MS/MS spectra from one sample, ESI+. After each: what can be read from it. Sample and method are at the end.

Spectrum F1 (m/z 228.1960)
mz 55.0550 abund 23 C4H7+
mz 57.0705 abund 4 C4H9+
mz 67.0549 abund 37 C5H7+
mz 69.0706 abund 21 C5H9+
mz 71.0498 abund 5 C4H7O+
mz 81.0705 abund 44 C6H9+
mz 83.0861 abund 38 C6H11+
mz 85.0653 abund 5 C5H9O+
mz 91.0545 abund 4 C7H7+
mz 93.0704 abund 9 C7H9+
mz 95.0860 abund 100 C7H11+
mz 97.0652 abund 5 C6H9O+
mz 97.1016 abund 23 C7H13+
mz 105.0700 abund 4 C8H9+
mz 107.0860 abund 5 C8H11+
mz 109.1016 abund 52 C8H13+
mz 111.0808 abund 6 C7H11O+
mz 119.0858 abund 11 C9H11+
mz 121.1013 abund 4 C9H13+
mz 123.1170 abund 9 C9H15+
mz 133.1014 abund 12 C10H13+
mz 137.0965 abund 6
mz 147.1168 abund 7 C11H15+
mz 151.1485 abund 5 C11H19+
mz 175.1483 abund 31 C13H19+
mz 193.1591 abund 10 C13H21O+
Ion formula C13H26NO2+; adduct and structure open. RT = 443 s

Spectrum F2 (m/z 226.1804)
mz 58.0660 abund 4 C3H8N+
mz 81.0700 abund 4 C6H9+
mz 83.0859 abund 4 C6H11+
mz 110.0963 abund 6 C7H12N+
mz 138.0912 abund 8 C8H12NO+
mz 180.1753 abund 21 C12H22N+
mz 198.1017 abund 4
mz 208.1696 abund 70 C13H22NO+
mz 224.0119 abund 4
mz 226.1807 abund 100 C13H24NO2+ precursor
Ion C13H24NO2+, likely [M+H]+ of C13H23NO2; structure open. RT = 402 s

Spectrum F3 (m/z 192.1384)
mz 72.0449 abund 5 C3H6NO+
mz 100.0756 abund 6 C5H10NO+
mz 109.9031 abund 8
mz 119.0494 abund 100 C8H7O+
mz 146.1044 abund 4
mz 168.9407 abund 14
mz 192.1382 abund 56 C12H18NO+ precursor
Ion formula C12H18NO+; adduct and structure open. Likely class: Benzene and substituted derivatives. RT = 472 s

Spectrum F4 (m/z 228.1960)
mz 55.0550 abund 23 C4H7+
mz 57.0706 abund 5 C4H9+
mz 67.0549 abund 40 C5H7+
mz 69.0705 abund 27 C5H9+
mz 71.0498 abund 5 C4H7O+
mz 79.0548 abund 5 C6H7+
mz 81.0705 abund 46 C6H9+
mz 83.0861 abund 47 C6H11+
mz 85.0654 abund 5 C5H9O+
mz 93.0704 abund 12 C7H9+
mz 95.0860 abund 100 C7H11+
mz 97.0654 abund 7 C6H9O+
mz 97.1016 abund 28 C7H13+
mz 105.0701 abund 6 C8H9+
mz 107.0861 abund 8 C8H11+
mz 109.1015 abund 58 C8H13+
mz 111.0805 abund 9 C7H11O+
mz 119.0857 abund 13 C9H11+
mz 123.1170 abund 8 C9H15+
mz 133.1016 abund 14 C10H13+
mz 135.1170 abund 4 C10H15+
mz 137.0961 abund 5
mz 147.1171 abund 8 C11H15+
mz 149.1326 abund 6 C11H17+
mz 151.1481 abund 6 C11H19+
mz 175.1483 abund 37 C13H19+
mz 193.1589 abund 14 C13H21O+
mz 200.0835 abund 7
Ion formula C13H26NO2+; adduct and structure open. RT = 460 s

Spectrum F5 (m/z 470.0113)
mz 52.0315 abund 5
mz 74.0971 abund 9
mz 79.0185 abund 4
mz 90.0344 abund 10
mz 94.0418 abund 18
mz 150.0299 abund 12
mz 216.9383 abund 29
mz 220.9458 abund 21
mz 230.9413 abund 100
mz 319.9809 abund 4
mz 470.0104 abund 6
Level 2: Iodonitrotetrazolium | C19H13IN5O2 | [M]+ | c1ccccc1-c1nn(-c2ccc(I)cc2)[n+](-c2ccc([N+](=O)[O-])cc2)n1. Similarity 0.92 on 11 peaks. RT = 396 s

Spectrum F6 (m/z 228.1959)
mz 55.0550 abund 26 C4H7+
mz 57.0706 abund 7 C4H9+
mz 67.0550 abund 43 C5H7+
mz 69.0706 abund 24 C5H9+
mz 81.0705 abund 47 C6H9+
mz 83.0861 abund 43 C6H11+
mz 85.0652 abund 6 C5H9O+
mz 91.0544 abund 5 C7H7+
mz 93.0705 abund 8 C7H9+
mz 95.0860 abund 100 C7H11+
mz 97.0652 abund 6 C6H9O+
mz 97.1016 abund 24 C7H13+
mz 99.0811 abund 4 C6H11O+
mz 101.1160 abund 5
mz 105.0705 abund 6 C8H9+
mz 107.0858 abund 7 C8H11+
mz 109.1016 abund 60 C8H13+
mz 111.0808 abund 8 C7H11O+
mz 119.0856 abund 12 C9H11+
mz 123.1168 abund 7 C9H15+
mz 133.1008 abund 13 C10H13+
mz 135.1169 abund 4 C10H15+
mz 137.0964 abund 6
mz 151.1485 abund 7 C11H19+
mz 154.0948 abund 5
mz 175.1482 abund 37 C13H19+
mz 193.1595 abund 14 C13H21O+
mz 219.8648 abund 11
Ion formula C13H26NO2+; adduct and structure open. RT = 438 s

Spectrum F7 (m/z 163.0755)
mz 80.9457 abund 6
mz 105.0339 abund 100 C7H5O+
mz 116.9666 abund 7
mz 117.0702 abund 5 C9H9+
mz 139.9823 abund 20
mz 145.0649 abund 6 C10H9O+
mz 163.0755 abund 30 C10H11O2+ precursor
Ion formula C10H11O2+; adduct and structure open. RT = 398 s

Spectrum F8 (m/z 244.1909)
mz 57.0706 abund 5 C4H9+
mz 114.0916 abund 100 C6H12NO+
mz 143.1068 abund 5 C8H15O2+
mz 160.1337 abund 13 C8H18NO2+
mz 218.1141 abund 10
Ion C13H26NO3+, likely [M+H]+ of C13H25NO3; structure open. Likely class: Fatty Acyls. RT = 416 s.
Structure candidates for C13H25NO3 [M+H]+, most likely first: 6-(heptanoylamino)hexanoic acid, CCCCCCC(=O)NCCCCCC(=O)O: 0.30; ethyl 6-(pentanoylamino)hexanoate, CCCCC(=O)NCCCCCC(=O)OCC: 0.04; ethyl 6-(3-methylbutanoylamino)hexanoate, CCOC(=O)CCCCCNC(=O)CC(C)C: 0.03; other: 0.63

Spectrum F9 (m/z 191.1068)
mz 116.9667 abund 5
mz 117.0702 abund 22 C9H9+
mz 139.9822 abund 7
mz 145.1013 abund 29 C11H13+
mz 167.9772 abund 9
mz 173.0963 abund 100 C12H13O+
mz 191.1067 abund 28 C12H15O2+ precursor
Ion formula C12H15O2+; adduct and structure open. RT = 485 s.
Structure candidates for C12H14O2 [M+H]+, most likely first: Ligustilide, CCCC=C1OC(=O)C2=C1CCC=C2: 0.14; other: 0.86

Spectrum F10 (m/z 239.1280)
mz 59.0499 abund 93 C3H7O+
mz 91.0547 abund 5 C7H7+
mz 105.0339 abund 100 C7H5O+
mz 105.0700 abund 5 C8H9+
mz 107.0860 abund 5 C8H11+
mz 119.0856 abund 7 C9H11+
mz 121.1014 abund 5 C9H13+
mz 123.0800 abund 5 C8H11O+
mz 163.0755 abund 62 C10H11O2+
mz 179.1061 abund 6
mz 193.1023 abund 5
mz 197.0959 abund 4
Ion C13H19O4+, likely [M+H]+ of C13H18O4; structure open. RT = 402 s.
Structure candidates for C13H18O4 [M+H]+, most likely first: 2-[2-(2-methoxyethoxy)ethoxy]-1-phenylethanone, COCCOCCOCC(=O)c1ccccc1: 0.14; 1-(2-hydroxypropoxy)propan-2-yl benzoate, CC(O)COCC(C)OC(=O)c1ccccc1: 0.09; other: 0.77

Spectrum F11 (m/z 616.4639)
mz 57.0342 abund 7 C3H5O+
mz 59.0499 abund 100 C3H7O+
mz 74.0971 abund 20
mz 117.0912 abund 27 C6H13O2+
mz 175.1330 abund 5 C9H19O3+
mz 223.0242 abund 5
Ion formula C30H66NO11+; adduct and structure open. RT = 491 s

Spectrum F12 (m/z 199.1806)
mz 72.0451 abund 7 C3H6NO+
mz 74.0971 abund 100 C4H12N+
mz 83.0860 abund 8 C6H11+
mz 100.0762 abund 28 C5H10NO+
mz 128.9514 abund 5
mz 199.1806 abund 27 C11H23N2O+ precursor
Ion C11H23N2O+, likely [M+H]+ of C11H22N2O; structure open. RT = 405 s.
Structure candidates for C11H22N2O [M+H]+, most likely first: 3-cyclohexyl-1,1-diethylurea, CCN(CC)C(=O)NC1CCCCC1: 0.20; other: 0.80

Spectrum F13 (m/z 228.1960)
mz 55.0550 abund 23 C4H7+
mz 67.0549 abund 36 C5H7+
mz 69.0706 abund 22 C5H9+
mz 71.0498 abund 4 C4H7O+
mz 79.0548 abund 5 C6H7+
mz 81.0705 abund 46 C6H9+
mz 83.0861 abund 39 C6H11+
mz 85.0655 abund 6 C5H9O+
mz 93.0704 abund 11 C7H9+
mz 95.0860 abund 100 C7H11+
mz 97.0653 abund 6 C6H9O+
mz 97.1017 abund 23 C7H13+
mz 105.0701 abund 4 C8H9+
mz 107.0859 abund 5 C8H11+
mz 109.1016 abund 54 C8H13+
mz 111.0808 abund 7 C7H11O+
mz 119.0858 abund 12 C9H11+
mz 123.0808 abund 4 C8H11O+
mz 123.1171 abund 9 C9H15+
mz 133.1013 abund 14 C10H13+
mz 137.0960 abund 5
mz 147.1171 abund 7 C11H15+
mz 149.1327 abund 5 C11H17+
mz 151.1484 abund 6 C11H19+
mz 175.1482 abund 31 C13H19+
mz 193.1588 abund 11 C13H21O+
Ion formula C13H26NO2+; adduct and structure open. Likely class: Fatty Acyls. RT = 454 s

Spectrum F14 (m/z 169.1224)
mz 57.0706 abund 37 C4H9+
mz 81.0705 abund 8 C6H9+
mz 95.0861 abund 5 C7H11+
mz 113.0600 abund 100 C6H9O2+
mz 123.1170 abund 12 C9H15+
mz 128.9509 abund 4
mz 151.1122 abund 4 C10H15O+
mz 169.1223 abund 77 C10H17O2+ precursor
Ion C10H17O2+, likely [M+H]+ of C10H16O2; structure open. RT = 395 s

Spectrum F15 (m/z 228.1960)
mz 55.0550 abund 17 C4H7+
mz 57.0709 abund 6 C4H9+
mz 67.0549 abund 24 C5H7+
mz 69.0705 abund 23 C5H9+
mz 71.0498 abund 46 C4H7O+
mz 79.0549 abund 10 C6H7+
mz 81.0704 abund 51 C6H9+
mz 83.0860 abund 18 C6H11+
mz 91.0552 abund 8 C7H7+
mz 93.0702 abund 13 C7H9+
mz 95.0860 abund 75 C7H11+
mz 97.0651 abund 9 C6H9O+
mz 97.1020 abund 5 C7H13+
mz 100.0765 abund 7 C5H10NO+
mz 105.0702 abund 11 C8H9+
mz 107.0863 abund 6 C8H11+
mz 109.1013 abund 14 C8H13+
mz 119.0856 abund 16 C9H11+
mz 121.1017 abund 6 C9H13+
mz 133.1013 abund 17 C10H13+
mz 135.1167 abund 10 C10H15+
mz 137.1326 abund 4 C10H17+
mz 161.1326 abund 24 C12H17+
mz 178.1600 abund 7 C12H20N+
mz 179.1431 abund 8 C12H19O+
mz 196.1696 abund 27 C12H22NO+
mz 211.1689 abund 15
mz 228.1968 abund 100 C13H26NO2+ precursor
Ion C13H26NO2+, likely [M+H]+ of C13H25NO2; structure open. RT = 470 s

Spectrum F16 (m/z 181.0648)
mz 55.0550 abund 4
mz 69.0706 abund 3
mz 81.0704 abund 3
mz 83.0862 abund 5
mz 95.0862 abund 4
mz 97.1015 abund 3
mz 107.0859 abund 4
mz 121.1014 abund 4
mz 152.0622 abund 12 C12H8+•
mz 153.0700 abund 78 C12H9+
mz 163.1483 abund 5
mz 181.0649 abund 100
Ion formula C13H9O+; adduct and structure open. RT = 483 s.
Structure candidates, most likely first: Fluorenone, O=C1c2ccccc2-c2ccccc21 as [M+H]+: 0.30; 2-phenylbenzoic acid, O=C(O)c1ccccc1-c1ccccc1 as [M+H-H2O]+: 0.03; other: 0.67

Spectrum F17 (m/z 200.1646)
mz 55.0550 abund 9 C4H7+
mz 55.9352 abund 4
mz 67.0549 abund 42 C5H7+
mz 69.0706 abund 26 C5H9+
mz 71.0498 abund 18 C4H7O+
mz 79.0549 abund 4 C6H7+
mz 81.0705 abund 100 C6H9+
mz 83.0861 abund 7 C6H11+
mz 85.0654 abund 35 C5H9O+
mz 91.0548 abund 7 C7H7+
mz 95.0860 abund 100 C7H11+
mz 97.0652 abund 5 C6H9O+
mz 99.0809 abund 6 C6H11O+
mz 105.0702 abund 8 C8H9+
mz 119.0860 abund 9 C9H11+
mz 121.1015 abund 8 C9H13+
mz 123.1172 abund 10 C9H15+
mz 128.9510 abund 11
mz 135.9457 abund 5
mz 137.1326 abund 8 C10H17+
mz 146.9616 abund 9
mz 147.1170 abund 30 C11H15+
mz 165.1275 abund 23 C11H17O+
mz 183.1380 abund 12 C11H19O2+
Ion formula C11H22NO2+; adduct and structure open. RT = 417 s

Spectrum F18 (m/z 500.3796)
mz 57.0343 abund 6 C3H5O+
mz 59.0499 abund 100 C3H7O+
mz 74.0971 abund 24
mz 117.0913 abund 22 C6H13O2+
mz 175.1334 abund 5 C9H19O3+
Ion formula C24H54NO9+; adduct and structure open. RT = 418 s

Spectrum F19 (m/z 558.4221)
mz 57.0343 abund 6 C3H5O+
mz 59.0499 abund 100 C3H7O+
mz 74.0971 abund 25
mz 117.0913 abund 24 C6H13O2+
mz 175.1331 abund 4 C9H19O3+
Ion formula C27H60NO10+; adduct and structure open. RT = 452 s

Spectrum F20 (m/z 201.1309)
mz 57.0706 abund 3 C4H9+
mz 69.0705 abund 9 C5H9+
mz 77.0062 abund 23 C2H5OS+
mz 81.0705 abund 11 C6H9+
mz 83.0861 abund 5 C6H11+
mz 91.0217 abund 6 C3H7OS+
mz 91.0547 abund 4 C7H7+
mz 92.0580 abund 7
mz 95.0861 abund 25 C7H11+
mz 109.0651 abund 3 C7H9O+
mz 109.1016 abund 8 C8H13+
mz 110.0685 abund 5
mz 120.0639 abund 5
mz 125.1327 abund 6 C9H17+
mz 131.0864 abund 4
mz 145.1013 abund 7
mz 151.1483 abund 14 C11H19+
mz 155.0855 abund 4
mz 155.9747 abund 9
mz 156.0195 abund 5
mz 157.1016 abund 4
mz 159.0807 abund 4
mz 159.1170 abund 6
mz 173.0965 abund 8
mz 173.1326 abund 5
mz 177.9568 abund 7
mz 186.1039 abund 8
mz 201.1305 abund 100 C11H21OS+ precursor
Ion formula C11H21OS+; adduct and structure open. RT = 380 s

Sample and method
Source given for the study: environmental samples
Acquired on: Q Exactive
Study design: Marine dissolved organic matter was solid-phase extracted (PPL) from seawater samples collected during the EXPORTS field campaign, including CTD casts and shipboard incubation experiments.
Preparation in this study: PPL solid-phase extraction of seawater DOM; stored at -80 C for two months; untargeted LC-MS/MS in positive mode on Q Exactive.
Setting: shipboard incubation experiment
Material: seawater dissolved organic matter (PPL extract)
Method: LC-MS/MS positive mode, Q Exactive
Title: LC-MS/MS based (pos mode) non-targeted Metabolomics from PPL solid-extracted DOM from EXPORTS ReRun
